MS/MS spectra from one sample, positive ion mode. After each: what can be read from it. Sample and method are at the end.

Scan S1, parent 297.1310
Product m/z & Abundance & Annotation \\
59.049 & 42 & C3H7O+ \\
81.070 & 59 & C6H9+ \\
87.044 & 72 & C4H7O2+ \\
89.060 & 93 & C4H9O2+ \\
93.070 & 39 & C7H9+ \\
95.049 & 61 & C6H7O+ \\
95.086 & 71 & C7H11+ \\
97.065 & 44 & C6H9O+ \\
99.044 & 68 & C5H7O2+ \\
99.081 & 46 & C6H11O+ \\
103.039 & 58 & C4H7O3+ \\
107.049 & 54 & C7H7O+ \\
107.085 & 47 & C8H11+ \\
109.065 & 62 & C7H9O+ \\
121.101 & 46 & C9H13+ \\
133.065 & 53 & C9H9O+ \\
133.086 & 46 & C6H13O3+ \\
137.060 & 42 & C8H9O2+ \\
153.090 & 41 & C9H13O2+ \\
177.090 & 42 &  \\
223.094 & 115 & C10H16NaO4+ \\
232.929 & 45 &  \\
237.090 & 54 &  \\
239.125 & 171 & C11H20NaO4+ \\
250.938 & 39 &  \\
256.263 & 147 &  \\
279.122 & 90 &  \\
297.131 & 1000 & C13H22NaO6+ precursor \\
ID: The ion is C13H22NaO6+. This ion alone may not settle the call. (p = 0.94). RT 152 s.

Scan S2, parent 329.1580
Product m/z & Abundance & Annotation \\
85.028 & 147 & C4H5O2+ \\
103.039 & 65 & C4H7O3+ \\
107.049 & 1000 & C7H7O+ \\
116.107 & 197 &  \\
123.117 & 60 & C9H15+ \\
131.049 & 133 & C9H7O+ \\
137.060 & 66 & C8H9O2+ \\
145.065 & 101 & C10H9O+ \\
149.060 & 152 & C9H9O2+ \\
149.096 & 252 & C10H13O+ \\
157.064 & 77 & C11H9O+ \\
161.060 & 56 & C10H9O2+ \\
167.071 & 55 & C9H11O3+ \\
173.060 & 502 & C11H9O2+ \\
173.095 & 77 & C12H13O+ \\
185.096 & 123 & C13H13O+ \\
197.096 & 104 & C14H13O+ \\
203.070 & 88 &  \\
211.076 & 58 & C14H11O2+ \\
215.071 & 138 & C13H11O3+ \\
215.106 & 198 & C14H15O2+ \\
233.081 & 253 & C13H13O4+ \\
233.116 & 117 & C14H17O3+ \\
257.117 & 61 & C16H17O3+ \\
269.136 & 419 &  \\
275.128 & 59 & C16H19O4+ \\
297.112 & 64 &  \\
329.156 & 86 & C16H25O7+ precursor \\
ID: Ion C16H25O7+, likely [M+H]+ of C16H24O7; structure open. (p = 0.95). RT 162 s.
Structure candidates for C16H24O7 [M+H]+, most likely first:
  Rhododendrin, CC(CCc1ccc(O)cc1)OC1OC(CO)C(O)C(O)C1O (47%)
  CC(O)CCc1ccc(OC2OC(CO)C(O)C(O)C2O)cc1 (10%)
  other (43%)

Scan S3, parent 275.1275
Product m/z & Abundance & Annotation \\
131.049 & 59 & C9H7O+ \\
144.057 & 65 &  \\
145.065 & 136 & C10H9O+ \\
157.065 & 178 & C11H9O+ \\
161.096 & 202 & C11H13O+ \\
169.065 & 118 & C12H9O+ \\
171.080 & 84 & C12H11O+ \\
173.060 & 184 & C11H9O2+ \\
183.080 & 64 & C13H11O+ \\
185.061 & 57 &  \\
185.096 & 521 & C13H13O+ \\
187.075 & 142 & C12H11O2+ \\
187.111 & 51 & C13H15O+ \\
192.043 & 80 &  \\
193.044 & 57 &  \\
197.059 & 66 & C13H9O2+ \\
197.096 & 118 & C14H13O+ \\
203.070 & 110 & C12H11O3+ \\
211.112 & 117 & C15H15O+ \\
213.091 & 90 & C14H13O2+ \\
215.070 & 1000 & C13H11O3+ \\
215.106 & 114 & C14H15O2+ \\
216.074 & 69 &  \\
217.122 & 59 & C14H17O2+ \\
233.081 & 388 & C13H13O4+ \\
239.107 & 61 & C16H15O2+ \\
257.117 & 194 & C16H17O3+ \\
275.127 & 139 & C16H19O4+ precursor \\
ID: The ion is C16H19O4+. (p = 0.99). RT 162 s.

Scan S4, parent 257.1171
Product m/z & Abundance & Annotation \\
81.070 & 121 & C6H9+ \\
99.044 & 120 & C5H7O2+ \\
102.091 & 234 &  \\
109.028 & 167 & C6H5O2+ \\
111.080 & 1000 & C7H11O+ \\
123.117 & 168 &  \\
125.096 & 147 & C8H13O+ \\
157.065 & 266 & C11H9O+ \\
161.096 & 288 & C11H13O+ \\
169.065 & 632 & C12H9O+ \\
171.080 & 137 & C12H11O+ \\
181.122 & 129 &  \\
183.080 & 230 & C13H11O+ \\
185.096 & 461 & C13H13O+ \\
187.075 & 153 & C12H11O2+ \\
189.091 & 124 & C12H13O2+ \\
195.080 & 198 & C14H11O+ \\
197.060 & 775 & C13H9O2+ \\
197.096 & 564 & C14H13O+ \\
199.074 & 227 & C13H11O2+ \\
199.111 & 140 & C14H15O+ \\
211.112 & 314 & C15H15O+ \\
213.091 & 282 & C14H13O2+ \\
215.070 & 566 & C13H11O3+ \\
221.095 & 151 & C16H13O+ \\
221.153 & 160 &  \\
239.107 & 302 & C16H15O2+ \\
257.116 & 592 & C16H17O3+ precursor \\
ID: The ion is C16H17O3+. (p = 1.00). RT 166 s.

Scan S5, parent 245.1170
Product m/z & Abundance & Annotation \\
55.018 & 77 & C3H3O+ \\
97.101 & 41 & C7H13+ \\
121.101 & 47 & C9H13+ \\
125.096 & 69 & C8H13O+ \\
141.069 & 41 & C11H9+ \\
144.057 & 52 &  \\
145.065 & 94 & C10H9O+ \\
154.122 & 70 &  \\
157.065 & 147 & C11H9O+ \\
159.080 & 113 & C11H11O+ \\
161.096 & 69 & C11H13O+ \\
163.111 & 57 & C11H15O+ \\
173.060 & 259 & C11H9O2+ \\
181.122 & 47 &  \\
185.060 & 241 & C12H9O2+ \\
185.096 & 561 & C13H13O+ \\
186.099 & 49 &  \\
187.075 & 744 & C12H11O2+ \\
188.079 & 55 &  \\
189.112 & 95 &  \\
199.112 & 53 & C14H15O+ \\
203.070 & 1000 & C12H11O3+ \\
204.073 & 77 &  \\
209.129 & 166 &  \\
215.106 & 55 & C14H15O2+ \\
227.106 & 232 & C15H15O2+ \\
227.139 & 108 &  \\
245.117 & 699 & C15H17O3+ precursor \\
ID: The ion is C15H17O3+. (p = 1.00). RT 171 s.

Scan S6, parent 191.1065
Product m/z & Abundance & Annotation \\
93.070 & 45 & C7H9+ \\
105.070 & 51 & C8H9+ \\
107.049 & 42 & C7H7O+ \\
107.085 & 46 & C8H11+ \\
116.966 & 58 &  \\
119.085 & 43 & C9H11+ \\
121.065 & 91 & C8H9O+ \\
131.049 & 361 & C9H7O+ \\
131.085 & 82 & C10H11+ \\
133.101 & 230 & C10H13+ \\
135.080 & 59 & C9H11O+ \\
139.982 & 119 &  \\
145.101 & 78 & C11H13+ \\
147.117 & 41 & C11H15+ \\
149.060 & 1000 & C9H9O2+ \\
149.132 & 40 &  \\
150.063 & 68 &  \\
167.977 & 281 &  \\
173.096 & 292 & C12H13O+ \\
173.132 & 121 &  \\
191.106 & 194 & C12H15O2+ precursor \\
ID: The ion is C12H15O2+. (p = 1.00). RT 171 s.

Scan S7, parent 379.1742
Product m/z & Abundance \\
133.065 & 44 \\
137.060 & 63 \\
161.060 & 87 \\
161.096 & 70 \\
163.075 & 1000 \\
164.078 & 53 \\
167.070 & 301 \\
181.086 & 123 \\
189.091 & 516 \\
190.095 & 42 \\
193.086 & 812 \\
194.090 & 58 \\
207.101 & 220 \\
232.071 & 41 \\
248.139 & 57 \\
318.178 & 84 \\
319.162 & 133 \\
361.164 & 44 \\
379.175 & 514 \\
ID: No annotation. RT 180 s.

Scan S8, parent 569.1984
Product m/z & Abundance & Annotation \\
205.047 & 1000 & C9H10NaO4+ \\
206.050 & 49 &  \\
219.064 & 60 &  \\
219.101 & 202 & C13H15O3+ \\
249.112 & 138 & C14H17O4+ \\
569.199 & 883 & C28H34NaO11+ precursor \\
ID: Ion C28H34NaO11+, likely [M+Na]+ of C28H34O11; structure open. (p = 0.99). RT 187 s.

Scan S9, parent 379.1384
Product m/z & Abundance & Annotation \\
167.070 & 162 & C9H11O3+ \\
179.070 & 180 & C10H11O3+ \\
181.049 & 847 & C9H9O4+ \\
182.053 & 52 &  \\
207.065 & 1000 & C11H11O4+ \\
208.068 & 72 &  \\
241.086 & 50 & C15H13O3+ \\
269.081 & 41 & C16H13O4+ \\
273.112 & 61 & C16H17O4+ \\
301.107 & 99 & C17H17O5+ \\
333.133 & 195 & C18H21O6+ \\
361.127 & 48 & C19H21O7+ \\
ID: The ion is C19H23O8+. (p = 1.00). RT 192 s.

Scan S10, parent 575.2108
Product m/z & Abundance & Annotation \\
107.049 & 47 & C7H7O+ \\
109.065 & 24 & C7H9O+ \\
123.044 & 18 & C7H7O2+ \\
133.029 & 17 & C8H5O2+ \\
135.044 & 59 & C8H7O2+ \\
137.060 & 126 & C8H9O2+ \\
149.059 & 33 & C9H9O2+ \\
151.039 & 29 & C8H7O3+ \\
165.054 & 150 & C9H9O3+ \\
167.070 & 300 & C9H11O3+ \\
168.073 & 19 &  \\
181.049 & 23 & C9H9O4+ \\
183.066 & 20 &  \\
197.081 & 319 & C10H13O4+ \\
198.085 & 15 &  \\
203.052 & 19 &  \\
265.144 & 16 & C15H21O4+ \\
301.107 & 114 & C17H17O5+ \\
319.117 & 134 & C17H19O6+ \\
320.121 & 13 &  \\
331.117 & 209 & C18H19O6+ \\
332.121 & 21 &  \\
395.144 & 23 &  \\
575.209 & 1000 & C29H35O12+ precursor \\
ID: Ion C29H35O12+, likely [M+H]+ of C29H34O12; structure open. (p = 0.91). RT 206 s.

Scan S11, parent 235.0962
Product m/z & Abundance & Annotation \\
81.033 & 81 & C5H5O+ \\
117.070 & 177 & C9H9+ \\
145.065 & 618 & C10H9O+ \\
173.060 & 1000 & C11H9O2+ \\
174.063 & 54 &  \\
175.075 & 59 & C11H11O2+ \\
190.062 & 309 & C11H10O3+• \\
203.070 & 168 & C12H11O3+ \\
205.086 & 366 & C12H13O3+ \\
217.086 & 482 & C13H13O3+ \\
235.096 & 116 & C13H15O4+ precursor \\
ID: The ion is C13H15O4+. Possibly formed in the source. (p = 1.00). RT 207 s.

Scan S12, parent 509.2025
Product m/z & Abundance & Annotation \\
87.044 & 42 & C4H7O2+ \\
89.060 & 223 & C4H9O2+ \\
133.086 & 130 & C6H13O3+ \\
137.060 & 70 & C8H9O2+ \\
181.049 & 1000 & C9H9O4+ \\
182.053 & 47 &  \\
199.060 & 47 & C9H11O5+ \\
275.091 & 54 & C15H15O5+ \\
491.263 & 45 &  \\
ID: Ion C25H33O11+, likely [M+H]+ of C25H32O11; structure open. (p = 0.97). RT 222 s.
Structure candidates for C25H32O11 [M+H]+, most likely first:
  COc1cc(C(=O)OCC2OC(Oc3cc(C)c(O)cc3C(C)C)C(O)C(O)C2O)cc(OC)c1O (in silico) (12%)
  other (88%)

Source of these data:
Source given for the study: built environment
MS platform: Q Exactive
Preparation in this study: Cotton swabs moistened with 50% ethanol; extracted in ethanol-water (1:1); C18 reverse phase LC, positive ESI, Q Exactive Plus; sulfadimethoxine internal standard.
Setting: office building
Material: metal surface swab
Surface location: MensRestroom_DoorHandle
Extract: 50% ethanol
Method: C18 positive ESI Q Exactive Plus
Title: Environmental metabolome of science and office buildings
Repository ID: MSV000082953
